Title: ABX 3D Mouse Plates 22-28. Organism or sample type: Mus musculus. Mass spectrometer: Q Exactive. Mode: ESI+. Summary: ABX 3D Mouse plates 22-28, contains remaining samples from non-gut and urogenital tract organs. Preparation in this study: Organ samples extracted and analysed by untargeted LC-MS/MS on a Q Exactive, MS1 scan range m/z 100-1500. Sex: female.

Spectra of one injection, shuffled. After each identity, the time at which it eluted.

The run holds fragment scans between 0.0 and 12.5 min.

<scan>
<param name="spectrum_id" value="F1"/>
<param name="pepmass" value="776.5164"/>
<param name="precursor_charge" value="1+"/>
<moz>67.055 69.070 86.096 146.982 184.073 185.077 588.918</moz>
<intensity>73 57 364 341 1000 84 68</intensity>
<annotation>"C5H7+" "C5H9+" "C5H12N+" "C2H5NaO4P+" "" "" ""</annotation>
</scan>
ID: The ion is C42H76NNaO8P+. Class: Glycerophospholipids. (p = 0.99). tR 8.8 min.

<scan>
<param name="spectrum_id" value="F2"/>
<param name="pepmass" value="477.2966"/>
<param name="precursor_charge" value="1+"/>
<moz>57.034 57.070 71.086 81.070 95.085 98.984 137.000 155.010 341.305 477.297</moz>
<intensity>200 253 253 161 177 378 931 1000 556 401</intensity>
<annotation>"C3H5O+" "C4H9+" "C5H11+" "C6H9+" "C7H11+" "H4O4P+" "C3H6O4P+" "C3H8O5P+" "C21H41O3+" "precursor"</annotation>
</scan>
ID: The ion is C24H46O7P+. This ion alone may not settle the call. (p = 0.91). tR 7.1 min.

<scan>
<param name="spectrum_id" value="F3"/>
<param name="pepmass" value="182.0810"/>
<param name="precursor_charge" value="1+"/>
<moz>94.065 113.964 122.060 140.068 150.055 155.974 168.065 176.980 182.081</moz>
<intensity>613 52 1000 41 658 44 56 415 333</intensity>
<annotation>"C6H8N+ (C3H4O3 lost)" "" "C7H8NO+ (C2H4O2 lost)" "" "C8H8NO2+ (CH4O lost)" "" "C8H10NO3+ (CH2 lost)" "" "precursor"</annotation>
</scan>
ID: The ion is C9H12NO3+. (p = 1.00). tR 2.7 min.

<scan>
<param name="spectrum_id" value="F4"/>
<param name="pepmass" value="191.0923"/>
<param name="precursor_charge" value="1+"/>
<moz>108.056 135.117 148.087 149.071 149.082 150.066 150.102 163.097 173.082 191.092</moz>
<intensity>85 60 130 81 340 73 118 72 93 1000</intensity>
<annotation>"C5H6N3+ (C4H5NO lost)" "" "C8H10N3+ (HNCO lost)" "C8H9N2O+ (CH2N2 lost)" "C7H9N4+ (C2H2O lost)" "C7H8N3O+ (C2H3N lost)" "" "C8H11N4+ (CO lost)" "C9H9N4+ (H2O lost)" "precursor"</annotation>
</scan>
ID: Ion C9H11N4O+, likely [M+H]+ of C9H10N4O; structure open. (p = 0.93). tR 9.2 min.

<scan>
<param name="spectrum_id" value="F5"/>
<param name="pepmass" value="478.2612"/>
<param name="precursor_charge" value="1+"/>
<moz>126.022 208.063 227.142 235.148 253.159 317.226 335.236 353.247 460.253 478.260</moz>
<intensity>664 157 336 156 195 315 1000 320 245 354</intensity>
<annotation>"C2H8NO3S+" "C7H14NO4S+" "C16H19O+" "C18H19+" "C18H21O+" "C24H29+" "C24H31O+" "C24H33O2+" "C26H38NO4S+ (H2O lost)" "precursor"</annotation>
</scan>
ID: The ion is C26H40NO5S+. Class: Steroids and steroid derivatives. (p = 1.00). tR 3.8 min.

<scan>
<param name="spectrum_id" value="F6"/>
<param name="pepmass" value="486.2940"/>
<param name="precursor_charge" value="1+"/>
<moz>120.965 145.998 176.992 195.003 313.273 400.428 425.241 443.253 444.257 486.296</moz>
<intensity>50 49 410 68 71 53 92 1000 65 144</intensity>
<annotation>"" "C2H6NNaO3P+" "C3H7NaO5P+" "C3H9NaO6P+" "C19H37O3+" "" "C21H39NaO5P+ (C2H7NO lost)" "C21H41NaO6P+ (C2H5N lost)" "" "precursor"</annotation>
</scan>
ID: [M+Na]+ of LPE O-18:2, C23H46NO6P. (p = 0.90). tR 6.5 min.

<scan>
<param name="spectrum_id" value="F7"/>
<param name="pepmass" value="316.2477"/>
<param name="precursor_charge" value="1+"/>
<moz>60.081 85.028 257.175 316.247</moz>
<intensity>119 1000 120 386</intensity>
<annotation>"C3H10N+" "C4H5O2+" "C14H25O4+ (C3H9N lost)" "precursor"</annotation>
</scan>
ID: [M+H]+ of CAR 10:0, C17H33NO4 (rule-based lipid annotation). Branching and the place of the chain on the backbone are not determined. tR 4.7 min.

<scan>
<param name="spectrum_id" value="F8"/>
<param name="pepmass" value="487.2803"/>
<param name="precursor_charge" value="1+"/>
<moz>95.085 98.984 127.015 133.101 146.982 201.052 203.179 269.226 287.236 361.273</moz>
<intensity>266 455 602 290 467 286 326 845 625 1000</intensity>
<annotation>"C7H11+" "H4O4P+" "C2H8O4P+" "C10H13+" "" "C5H14O6P+" "C15H23+" "C20H29+" "C20H31O+" "C23H37O3+"</annotation>
</scan>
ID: Ion C25H44O7P+, likely [M+H]+ of C25H43O7P; structure open. (p = 0.96). tR 6.7 min.
Candidates for C25H43O7P [M+H]+, with the chance of each: CCCCCC=CCC=CCC=CCC=CCCCC(=O)OCC(O)COP(=O)(O)OCC (in silico) (0.17) | CCCCCC=CCC=CCC=CCC=CCCCC(=O)OC(CO)COP(=O)(O)OCC (in silico) (0.04) | other (0.79)

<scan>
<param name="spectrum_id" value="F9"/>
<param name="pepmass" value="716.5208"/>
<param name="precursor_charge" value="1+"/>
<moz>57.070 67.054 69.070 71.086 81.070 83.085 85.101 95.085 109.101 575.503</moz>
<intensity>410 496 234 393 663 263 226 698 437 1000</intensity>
<annotation>"C4H9+" "C5H7+" "C5H9+" "C5H11+" "C6H9+" "C6H11+" "C6H13+" "C7H11+" "C8H13+" "C37H67O4+"</annotation>
</scan>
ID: PE 34:2, C39H74NO8P, [M+H]+; phosphatidylethanolamine by its class-specific fragments. tR 11.8 min.

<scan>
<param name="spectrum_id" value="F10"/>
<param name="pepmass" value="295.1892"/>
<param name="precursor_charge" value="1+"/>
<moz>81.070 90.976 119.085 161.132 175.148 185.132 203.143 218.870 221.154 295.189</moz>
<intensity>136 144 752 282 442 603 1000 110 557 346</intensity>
<annotation>"C6H9+" "" "C9H11+" "C12H17+" "C13H19+" "C14H17+" "C14H19O+ (C3H8O3 lost)" "" "C14H21O2+ (C3H6O2 lost)" "precursor"</annotation>
</scan>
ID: The ion is C17H27O4+. (p = 0.97). tR 7.4 min.

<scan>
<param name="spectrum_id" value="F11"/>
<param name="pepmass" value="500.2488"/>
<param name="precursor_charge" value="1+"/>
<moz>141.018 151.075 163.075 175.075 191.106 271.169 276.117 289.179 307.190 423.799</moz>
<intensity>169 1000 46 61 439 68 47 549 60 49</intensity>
<annotation>"C6H5O4+" "C9H11O2+" "C10H11O2+" "C11H11O2+" "C12H15O2+" "C18H23O2+" "" "C18H25O3+" "C18H27O4+" ""</annotation>
</scan>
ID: Ion C24H38NO10+, likely [M+NH4]+ of C24H34O10; structure open. (p = 0.96). tR 4.3 min.

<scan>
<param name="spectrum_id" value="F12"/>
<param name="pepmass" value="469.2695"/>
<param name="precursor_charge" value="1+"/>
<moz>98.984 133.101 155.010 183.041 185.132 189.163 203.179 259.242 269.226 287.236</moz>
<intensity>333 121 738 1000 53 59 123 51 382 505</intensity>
<annotation>"H4O4P+" "C10H13+" "C3H8O5P+" "C5H12O5P+" "C14H17+" "C14H21+" "C15H23+" "C19H31+" "C20H29+" "C20H31O+"</annotation>
</scan>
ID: The ion is C25H42O6P+. This ion alone may not settle the call. (p = 0.93). tR 6.8 min.

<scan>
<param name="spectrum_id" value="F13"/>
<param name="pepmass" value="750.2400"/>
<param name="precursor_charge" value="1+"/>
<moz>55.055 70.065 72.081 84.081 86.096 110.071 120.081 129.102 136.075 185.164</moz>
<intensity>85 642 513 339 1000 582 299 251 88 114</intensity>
<annotation>"C4H7+" "C4H8N+" "C4H10N+" "C5H10N+" "C5H12N+" "C5H8N3+" "C8H10N+" "C6H13N2O+" "C8H10NO+" "C10H21N2O+"</annotation>
</scan>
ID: Ion C26H44N3O22+; neutral C26H43N3O22, RDBE 7; structure open. tR 5.3 min.
